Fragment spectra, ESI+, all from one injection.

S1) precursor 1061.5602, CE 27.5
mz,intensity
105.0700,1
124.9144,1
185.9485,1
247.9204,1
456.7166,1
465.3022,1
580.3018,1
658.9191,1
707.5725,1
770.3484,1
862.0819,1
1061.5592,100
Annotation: No confident match or formula.

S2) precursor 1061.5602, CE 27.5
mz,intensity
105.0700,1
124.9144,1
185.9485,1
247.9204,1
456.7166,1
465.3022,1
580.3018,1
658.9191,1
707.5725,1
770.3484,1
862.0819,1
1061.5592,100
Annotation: Not annotated.

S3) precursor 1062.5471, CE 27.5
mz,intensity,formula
81.0341,28,C5H5O+
85.0290,100,C4H5O2+
87.0082,53,C3H3O3+
95.0860,10,C7H11+
97.0289,52,C5H5O2+
99.0445,16,C5H7O2+
105.0186,83,C3H5O4+
107.0859,8,C8H11+
109.0287,43,C6H5O2+
109.1014,7,C8H13+
119.0857,10,C9H11+
121.1013,8,C9H13+
127.0391,92,C6H7O3+
133.1012,7,C10H13+
145.0495,33,C6H9O4+
145.1012,7,C11H13+
147.1167,7,C11H15+
159.0287,15,C6H7O5+
159.1170,7,C12H15+
187.1480,8,C14H19+
189.1636,6,C14H21+
191.1793,29,C14H23+
201.1637,17,C15H21+
203.1793,6,C15H23+
213.0393,17,C9H9O6+
231.0498,57,C9H11O7+
247.1694,8,C16H23O2+
249.0605,35,C9H13O8+
253.0706,6,C12H13O6+
271.0812,6,C12H15O7+
375.0911,6,
391.3359,7,C29H43+
393.1023,12,C15H21O12+
409.3459,8,C29H45O+
437.3413,18,C30H45O2+
455.3515,15,C30H47O3+
Annotation: Ion C51H84NO22+, likely [M+NH4]+ of C51H80O22; structure open. Class: Prenol lipids.

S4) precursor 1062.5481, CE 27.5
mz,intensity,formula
81.0341,29,C5H5O+
85.0290,100,C4H5O2+
87.0082,48,C3H3O3+
95.0860,6,C7H11+
97.0289,51,C5H5O2+
99.0445,14,C5H7O2+
105.0186,85,C3H5O4+
107.0859,4,C8H11+
109.0287,45,C6H5O2+
109.1015,5,C8H13+
117.0185,4,
119.0857,6,C9H11+
121.1013,6,C9H13+
127.0391,91,C6H7O3+
133.1014,5,C10H13+
145.0495,35,C6H9O4+
147.1168,4,
159.0288,16,C6H7O5+
177.1638,4,C13H21+
187.1480,5,C14H19+
189.1636,8,C14H21+
203.1794,15,C15H23+
205.1586,8,C14H21O+
213.0392,17,C9H9O6+
231.0498,55,C9H11O7+
249.0604,37,C9H13O8+
253.0710,5,C12H13O6+
271.0810,4,C12H15O7+
357.0811,4,
375.0923,6,C15H19O11+
393.1024,12,C15H21O12+
409.3462,21,C29H45O+
411.1136,5,C15H23O13+
427.3564,5,C29H47O2+
437.3415,11,C30H45O2+
455.3518,9,C30H47O3+
Annotation: Ion C51H84NO22+, likely [M+NH4]+ of C51H80O22; structure open. Class: Prenol lipids.

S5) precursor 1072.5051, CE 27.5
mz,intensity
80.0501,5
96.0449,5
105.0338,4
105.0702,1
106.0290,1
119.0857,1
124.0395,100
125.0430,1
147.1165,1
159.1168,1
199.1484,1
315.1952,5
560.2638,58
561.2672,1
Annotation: Unassigned.

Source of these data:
Organism listed for the study: Scutellaria barbata
Acquired on: Q Exactive
Data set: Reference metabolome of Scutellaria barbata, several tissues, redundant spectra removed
